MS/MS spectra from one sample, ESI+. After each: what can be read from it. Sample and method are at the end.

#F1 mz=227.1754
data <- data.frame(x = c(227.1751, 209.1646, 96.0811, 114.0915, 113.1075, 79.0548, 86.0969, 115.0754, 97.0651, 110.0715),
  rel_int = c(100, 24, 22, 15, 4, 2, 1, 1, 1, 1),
  assignment = c("C12H23N2O2+ (precursor)", "C12H21N2O+", "C6H10N+", "C6H12NO+", "C6H13N2+", "C6H7+", "C5H12N+", "C6H11O2+", NA, NA))
Result: Composition C12H23N2O2+; not identified further. Retention 131 s.

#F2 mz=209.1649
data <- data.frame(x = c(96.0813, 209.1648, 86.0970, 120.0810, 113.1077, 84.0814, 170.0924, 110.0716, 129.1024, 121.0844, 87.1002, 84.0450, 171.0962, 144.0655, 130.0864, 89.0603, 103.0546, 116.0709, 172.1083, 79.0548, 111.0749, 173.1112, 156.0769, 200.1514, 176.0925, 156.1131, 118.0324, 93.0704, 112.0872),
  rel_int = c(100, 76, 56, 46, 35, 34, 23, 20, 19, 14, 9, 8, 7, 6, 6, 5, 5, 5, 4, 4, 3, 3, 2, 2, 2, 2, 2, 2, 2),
  assignment = c("C6H10N+", "C12H21N2O+ (precursor)", "C5H12N+", NA, "C6H13N2+", "C5H10N+", NA, NA, "C6H13N2O+", NA, NA, "C4H6NO+", NA, NA, NA, NA, "C8H7+", NA, NA, "C6H7+", NA, NA, NA, NA, NA, NA, NA, NA, NA))
Result: Composition C12H21N2O+; not identified further. Retention 137 s.

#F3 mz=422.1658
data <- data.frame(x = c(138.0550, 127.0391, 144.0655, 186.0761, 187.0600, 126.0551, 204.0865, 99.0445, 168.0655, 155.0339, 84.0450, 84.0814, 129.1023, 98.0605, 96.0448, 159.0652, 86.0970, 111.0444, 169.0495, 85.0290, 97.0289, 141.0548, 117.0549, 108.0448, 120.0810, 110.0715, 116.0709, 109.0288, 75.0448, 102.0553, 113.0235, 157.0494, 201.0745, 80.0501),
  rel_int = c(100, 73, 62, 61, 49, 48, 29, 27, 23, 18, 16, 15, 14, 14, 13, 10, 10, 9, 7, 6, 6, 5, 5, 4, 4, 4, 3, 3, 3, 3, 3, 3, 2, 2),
  assignment = c("C7H8NO2+", "C6H7O3+", "C6H10NO3+", "C8H12NO4+", "C8H11O5+", "C6H8NO2+", "C8H14NO5+", "C5H7O2+", "C8H10NO3+", "C7H7O4+", "C4H6NO+", "C5H10N+", NA, "C5H8NO+", "C5H6NO+", "C7H11O4+", "C5H12N+", "C6H7O2+", "C8H9O4+", "C4H5O2+", "C5H5O2+", "C7H9O3+", "C5H9O3+", NA, NA, NA, NA, NA, NA, NA, NA, NA, NA, NA))
Result: Composition C17H28NO11+; not identified further. Retention 134 s.

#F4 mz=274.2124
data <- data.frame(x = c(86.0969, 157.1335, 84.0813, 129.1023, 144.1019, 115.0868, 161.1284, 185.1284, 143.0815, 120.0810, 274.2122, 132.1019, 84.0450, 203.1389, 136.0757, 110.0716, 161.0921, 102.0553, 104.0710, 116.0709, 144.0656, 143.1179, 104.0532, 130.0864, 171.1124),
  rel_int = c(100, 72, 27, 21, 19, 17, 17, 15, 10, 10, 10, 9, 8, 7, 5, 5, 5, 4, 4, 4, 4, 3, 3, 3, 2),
  assignment = c("C5H12N+", "C8H17N2O+", "C5H10N+", "C6H13N2O+", "C7H14NO2+", "C5H11N2O+", "C7H17N2O2+", "C9H17N2O2+", "C6H11N2O2+", NA, "C13H28N3O3+ (precursor)", "C6H14NO2+", "C4H6NO+", "C9H19N2O3+", "C8H10NO+", "C5H8N3+", "C6H13N2O3+", "C4H8NO2+", "C4H10NO2+", NA, NA, NA, NA, NA, NA))
Result: Likely formula C13H27N3O3 ([M+H]+, ion C13H28N3O3+). Class: Carboxylic acids and derivatives. Retention 131 s.

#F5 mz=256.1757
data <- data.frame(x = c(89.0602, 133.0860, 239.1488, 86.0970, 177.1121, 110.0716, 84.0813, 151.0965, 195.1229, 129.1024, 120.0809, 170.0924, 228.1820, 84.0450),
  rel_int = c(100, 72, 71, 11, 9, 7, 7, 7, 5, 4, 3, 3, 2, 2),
  assignment = c("C4H9O2+ (piece *CCOCCO)", "C6H13O3+ (piece *CCOCCOCCO)", "C10H23O6+", NA, "C8H17O4+ (piece *CCOCCOCCOCCO)", NA, NA, "C6H15O4+ (piece *OCCOCCOCCO)", "C8H19O5+ (piece *OCCOCCOCCOCCO)", NA, NA, NA, NA, NA))
Result: Best structure, with high confidence: pentaethylene glycol, OCCOCCOCCOCCOCCO (C10H22O6, [M+NH4]+). Class: Organooxygen compounds. Retention 139 s.
Possible structures for C10H22O6 [M+NH4]+ (probability): pentaethylene glycol, OCCOCCOCCOCCOCCO: 0.90; other: 0.10

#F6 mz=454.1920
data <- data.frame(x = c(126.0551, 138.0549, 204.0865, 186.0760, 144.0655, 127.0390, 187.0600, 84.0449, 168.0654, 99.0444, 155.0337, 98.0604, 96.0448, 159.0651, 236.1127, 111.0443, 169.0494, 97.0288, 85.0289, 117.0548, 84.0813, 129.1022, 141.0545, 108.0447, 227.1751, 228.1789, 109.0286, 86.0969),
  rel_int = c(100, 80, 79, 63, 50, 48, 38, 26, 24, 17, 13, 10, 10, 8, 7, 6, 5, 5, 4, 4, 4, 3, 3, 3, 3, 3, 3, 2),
  assignment = c("C6H8NO2+", "C7H8NO2+", "C8H14NO5+", "C8H12NO4+", "C6H10NO3+", "C6H7O3+", "C8H11O5+", "C4H6NO+", "C8H10NO3+", "C5H7O2+", "C7H7O4+", "C5H8NO+", "C5H6NO+", "C7H11O4+", "C9H18NO6+", "C6H7O2+", "C8H9O4+", "C5H5O2+", "C4H5O2+", NA, NA, NA, NA, NA, NA, NA, NA, NA))
Result: Composition C18H32NO12+; not identified further. Class: Organooxygen compounds. Retention 134 s.

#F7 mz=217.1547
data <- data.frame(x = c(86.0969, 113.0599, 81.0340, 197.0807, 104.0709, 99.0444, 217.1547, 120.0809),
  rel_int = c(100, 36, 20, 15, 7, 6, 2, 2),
  assignment = c("C5H12N+", "C6H9O2+", "C5H5O+", NA, "C4H10NO2+", "C5H7O2+", "C10H21N2O3+ (precursor)", NA))
Result: Likely formula C10H20N2O3 ([M+H]+, ion C10H21N2O3+). Class: Carboxylic acids and derivatives. Retention 133 s.

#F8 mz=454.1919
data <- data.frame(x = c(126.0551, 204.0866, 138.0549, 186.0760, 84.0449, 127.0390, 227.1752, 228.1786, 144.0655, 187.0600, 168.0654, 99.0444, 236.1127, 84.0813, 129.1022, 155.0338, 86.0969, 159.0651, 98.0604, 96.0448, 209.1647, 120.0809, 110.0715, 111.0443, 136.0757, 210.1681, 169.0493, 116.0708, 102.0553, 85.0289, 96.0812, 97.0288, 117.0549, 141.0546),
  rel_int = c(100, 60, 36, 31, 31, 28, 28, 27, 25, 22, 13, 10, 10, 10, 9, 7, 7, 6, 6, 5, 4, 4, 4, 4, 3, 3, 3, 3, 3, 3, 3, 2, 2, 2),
  assignment = c("C6H8NO2+", "C8H14NO5+", "C7H8NO2+", "C8H12NO4+", "C4H6NO+", "C6H7O3+", NA, NA, "C6H10NO3+", "C8H11O5+", "C8H10NO3+", "C5H7O2+", "C9H18NO6+", "C5H10N+", NA, "C7H7O4+", "C5H12N+", "C7H11O4+", "C5H8NO+", "C5H6NO+", NA, NA, NA, NA, NA, NA, NA, NA, NA, NA, NA, NA, NA, NA))
Result: Composition C18H32NO12+; not identified further. Class: Organooxygen compounds. Retention 146 s.

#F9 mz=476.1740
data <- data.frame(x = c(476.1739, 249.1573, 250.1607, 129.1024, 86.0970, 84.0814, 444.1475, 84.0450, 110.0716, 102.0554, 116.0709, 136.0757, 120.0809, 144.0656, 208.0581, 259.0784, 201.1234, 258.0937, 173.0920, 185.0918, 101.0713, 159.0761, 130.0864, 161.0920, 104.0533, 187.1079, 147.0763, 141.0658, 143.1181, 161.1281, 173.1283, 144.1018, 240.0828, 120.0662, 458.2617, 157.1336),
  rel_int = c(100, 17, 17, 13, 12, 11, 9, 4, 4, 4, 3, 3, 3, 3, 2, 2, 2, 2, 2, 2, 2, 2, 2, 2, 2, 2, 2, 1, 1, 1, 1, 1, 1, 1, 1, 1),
  assignment = c("C18H31NNaO12+ (precursor)", NA, NA, NA, "C5H12N+", "C5H10N+", "C17H27NNaO11+", "C4H6NO+", NA, "C4H8NO2+", "C5H10NO2+", "C8H10NO+", NA, "C6H10NO3+", "C8H11NNaO4+", "C9H16NaO7+", NA, NA, NA, NA, NA, NA, "C6H12NO2+", NA, NA, NA, NA, NA, NA, NA, NA, "C7H14NO2+", NA, NA, NA, NA))
Result: Likely formula C18H31NO12 ([M+Na]+, ion C18H31NNaO12+). Class: Organooxygen compounds. Another ion of the same compound would help confirm this. Retention 130 s.

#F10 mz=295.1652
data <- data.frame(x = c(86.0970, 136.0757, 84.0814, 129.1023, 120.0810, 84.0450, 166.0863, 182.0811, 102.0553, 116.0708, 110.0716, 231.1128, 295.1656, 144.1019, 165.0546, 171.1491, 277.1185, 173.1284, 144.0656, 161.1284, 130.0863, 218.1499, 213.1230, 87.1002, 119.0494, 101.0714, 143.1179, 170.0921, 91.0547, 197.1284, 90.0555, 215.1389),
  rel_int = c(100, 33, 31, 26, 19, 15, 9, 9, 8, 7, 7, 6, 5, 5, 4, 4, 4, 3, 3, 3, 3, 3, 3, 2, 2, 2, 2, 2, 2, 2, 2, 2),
  assignment = c("C5H12N+", "C8H10NO+", "C5H10N+", "C6H13N2O+", NA, "C4H6NO+", "C9H12NO2+", "C9H12NO3+", "C4H8NO2+", "C5H10NO2+", NA, "C13H15N2O2+", "C15H23N2O4+ (precursor)", "C7H14NO2+", "C9H9O3+", NA, NA, NA, NA, NA, NA, NA, NA, NA, NA, NA, NA, NA, NA, NA, NA, NA))
Result: H-Leu-Tyr-OH, CC(C)CC(N)C(=O)NC(Cc1ccc(O)cc1)C(=O)O or a close isomer (C15H22N2O4, [M+H]+). Class: Carboxylic acids and derivatives. Retention 142 s.
Possible structures for C15H22N2O4 [M+H]+ (probability): H-Leu-Tyr-OH, CC(C)CC(N)C(=O)NC(Cc1ccc(O)cc1)C(=O)O: 0.44; Ile-Tyr, CCC(C)C(N)C(=O)NC(Cc1ccc(O)cc1)C(=O)O: 0.07; other: 0.49

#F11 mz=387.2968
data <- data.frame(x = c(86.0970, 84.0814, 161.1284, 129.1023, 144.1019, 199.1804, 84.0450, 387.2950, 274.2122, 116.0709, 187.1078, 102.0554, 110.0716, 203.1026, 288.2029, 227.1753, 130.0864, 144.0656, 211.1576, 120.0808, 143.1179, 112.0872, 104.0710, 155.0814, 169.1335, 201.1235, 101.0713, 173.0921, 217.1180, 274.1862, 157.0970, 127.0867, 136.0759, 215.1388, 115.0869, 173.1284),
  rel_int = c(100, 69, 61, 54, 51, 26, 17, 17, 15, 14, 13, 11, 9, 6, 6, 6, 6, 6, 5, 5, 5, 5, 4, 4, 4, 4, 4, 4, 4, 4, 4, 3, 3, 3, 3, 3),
  assignment = c("C5H12N+", "C5H10N+", "C7H17N2O2+", "C6H13N2O+", "C7H14NO2+", "C11H23N2O+", "C4H6NO+", "C19H39N4O4+ (precursor)", "C13H28N3O3+", "C5H10NO2+", NA, "C4H8NO2+", "C5H8N3+", NA, NA, "C12H23N2O2+", "C6H12NO2+", "C6H10NO3+", NA, NA, "C7H15N2O+", NA, NA, NA, NA, NA, NA, NA, NA, NA, NA, NA, "C8H10NO+", NA, NA, NA))
Result: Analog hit: isoleucylisoleucyllysine | CCC(C)C(N)C(=O)NC(C(=O)NC(CCCCN)C(=O)O)C(C)CC | [M+H]+ | delta +14.0157 | +CH2. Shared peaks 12, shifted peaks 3. Ion C19H39N4O4+, neutral C19H38N4O4. Likely change: one more CH2 (methylated form or homolog). The scaffold is a hypothesis. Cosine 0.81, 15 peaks. Retention 136 s.

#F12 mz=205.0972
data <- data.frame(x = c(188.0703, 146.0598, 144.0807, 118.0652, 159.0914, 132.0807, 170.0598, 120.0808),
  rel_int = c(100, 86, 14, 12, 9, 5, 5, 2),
  assignment = c("C11H10NO2+", "C9H8NO+", "C10H10N+", "C8H8N+", "C10H11N2+", "C9H10N+", "C11H8NO+", NA))
Result: Tryptophan, C11H12N2O2, [M+H]+, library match (level 2). SMILES c1(CC(N)C(=O)O)c[nH]c2ccccc12 The spectrum does not separate it from O=C(O)CNCc1c[nH]c2ccccc12. Class: Indoles and derivatives. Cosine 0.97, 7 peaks. Retention 140 s.

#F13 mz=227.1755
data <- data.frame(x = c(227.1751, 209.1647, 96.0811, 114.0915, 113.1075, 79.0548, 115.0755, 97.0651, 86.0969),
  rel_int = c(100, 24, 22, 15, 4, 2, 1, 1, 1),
  assignment = c("C12H23N2O2+ (precursor)", "C12H21N2O+", "C6H10N+", "C6H12NO+", "C6H13N2+", "C6H7+", "C6H11O2+", NA, NA))
Result: Composition C12H23N2O2+; not identified further. Retention 136 s.

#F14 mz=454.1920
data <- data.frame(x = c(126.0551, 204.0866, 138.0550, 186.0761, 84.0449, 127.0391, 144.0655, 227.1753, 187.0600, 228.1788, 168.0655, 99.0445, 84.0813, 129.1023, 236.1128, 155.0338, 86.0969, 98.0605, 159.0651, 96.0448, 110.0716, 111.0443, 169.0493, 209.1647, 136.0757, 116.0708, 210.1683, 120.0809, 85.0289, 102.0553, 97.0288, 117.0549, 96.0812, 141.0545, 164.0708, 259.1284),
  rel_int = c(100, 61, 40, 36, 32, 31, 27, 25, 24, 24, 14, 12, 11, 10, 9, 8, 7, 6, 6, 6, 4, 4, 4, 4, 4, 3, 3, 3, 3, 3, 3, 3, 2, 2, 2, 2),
  assignment = c("C6H8NO2+", "C8H14NO5+", "C7H8NO2+", "C8H12NO4+", "C4H6NO+", "C6H7O3+", "C6H10NO3+", NA, "C8H11O5+", NA, "C8H10NO3+", "C5H7O2+", "C5H10N+", NA, "C9H18NO6+", "C7H7O4+", "C5H12N+", "C5H8NO+", "C7H11O4+", "C5H6NO+", NA, NA, NA, NA, NA, NA, NA, NA, NA, NA, NA, NA, NA, NA, NA, NA))
Result: Composition C18H32NO12+; not identified further. Class: Organooxygen compounds. Retention 140 s.

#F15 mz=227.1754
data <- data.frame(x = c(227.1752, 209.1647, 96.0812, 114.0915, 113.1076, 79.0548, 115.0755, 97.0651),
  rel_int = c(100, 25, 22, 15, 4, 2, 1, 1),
  assignment = c("C12H23N2O2+ (precursor)", "C12H21N2O+", "C6H10N+", "C6H12NO+", "C6H13N2+", "C6H7+", "C6H11O2+", NA))
Result: Composition C12H23N2O2+; not identified further. Retention 142 s.

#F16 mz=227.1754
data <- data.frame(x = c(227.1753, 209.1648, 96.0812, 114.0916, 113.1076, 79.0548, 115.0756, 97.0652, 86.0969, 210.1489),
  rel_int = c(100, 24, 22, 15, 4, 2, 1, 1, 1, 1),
  assignment = c("C12H23N2O2+ (precursor)", "C12H21N2O+", "C6H10N+", "C6H12NO+", "C6H13N2+", "C6H7+", "C6H11O2+", NA, NA, NA))
Result: Composition C12H23N2O2+; not identified further. Retention 148 s.

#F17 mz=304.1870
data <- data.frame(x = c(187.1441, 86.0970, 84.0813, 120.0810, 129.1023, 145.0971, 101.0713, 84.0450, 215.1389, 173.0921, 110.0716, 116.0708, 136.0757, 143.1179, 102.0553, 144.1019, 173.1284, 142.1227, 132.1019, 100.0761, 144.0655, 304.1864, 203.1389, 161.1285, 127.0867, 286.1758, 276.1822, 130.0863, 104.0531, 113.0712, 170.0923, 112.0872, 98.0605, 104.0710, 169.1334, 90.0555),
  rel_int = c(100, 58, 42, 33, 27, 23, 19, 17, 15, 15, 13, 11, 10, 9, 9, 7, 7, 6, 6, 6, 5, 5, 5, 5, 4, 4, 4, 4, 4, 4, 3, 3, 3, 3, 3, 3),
  assignment = c("C9H19N2O2+", "C5H12N+", "C5H10N+", NA, "C6H13N2O+", "C6H13N2O2+", "C4H9N2O+", "C4H6NO+", "C10H19N2O3+", "C7H13N2O3+", "C5H8N3+", "C5H10NO2+", "C8H10NO+", "C7H15N2O+", "C4H8NO2+", "C7H14NO2+", "C8H17N2O2+", "C8H16NO+", "C6H14NO2+", "C5H10NO+", "C6H10NO3+", "C13H26N3O5+ (precursor)", "C9H19N2O3+", "C7H17N2O2+", "C6H11N2O+", NA, NA, NA, NA, NA, NA, NA, NA, NA, NA, NA))
Result: Likely formula C13H25N3O5 ([M+H]+, ion C13H26N3O5+). Retention 135 s.

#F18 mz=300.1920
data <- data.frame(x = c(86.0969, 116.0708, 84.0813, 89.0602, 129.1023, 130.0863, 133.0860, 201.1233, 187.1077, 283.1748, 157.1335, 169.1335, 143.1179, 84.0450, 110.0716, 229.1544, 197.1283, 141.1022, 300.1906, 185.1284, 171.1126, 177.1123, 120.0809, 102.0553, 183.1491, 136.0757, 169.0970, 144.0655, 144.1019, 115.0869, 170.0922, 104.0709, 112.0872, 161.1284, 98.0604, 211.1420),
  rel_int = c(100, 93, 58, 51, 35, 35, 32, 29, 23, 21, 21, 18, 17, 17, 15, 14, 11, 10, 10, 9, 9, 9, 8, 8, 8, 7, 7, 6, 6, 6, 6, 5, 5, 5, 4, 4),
  assignment = c("C5H12N+", "C5H10NO2+", "C5H10N+", NA, "C6H13N2O+", "C6H12NO2+", NA, "C9H17N2O3+", "C8H15N2O3+", NA, "C8H17N2O+", "C9H17N2O+", "C7H15N2O+", "C4H6NO+", "C5H8N3+", "C11H21N2O3+", "C10H17N2O2+", "C7H13N2O+", "C14H26N3O4+ (precursor)", "C9H17N2O2+", "C8H15N2O2+", NA, NA, "C4H8NO2+", "C10H19N2O+", "C8H10NO+", "C8H13N2O2+", "C6H10NO3+", "C7H14NO2+", "C5H11N2O+", "C7H12N3O2+", "C4H10NO2+", "C5H10N3+", "C7H17N2O2+", NA, NA))
Result: Likely formula C14H25N3O4 ([M+H]+, ion C14H26N3O4+). Retention 132 s.

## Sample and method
Source given for the study: Lingulodinium
MS platform: Q Exactive
Preparation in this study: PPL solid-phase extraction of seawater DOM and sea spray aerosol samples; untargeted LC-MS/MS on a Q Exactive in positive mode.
Run details: material: seawater dissolved organic matter (PPL extracted); method: positive mode; setting: coastal pier, red tide bloom
Data set: Environmental Metabolomics from Red Tide, Spring 2020 at Scripps Pier (San Diego, Southern California), TOM + SSA
MassIVE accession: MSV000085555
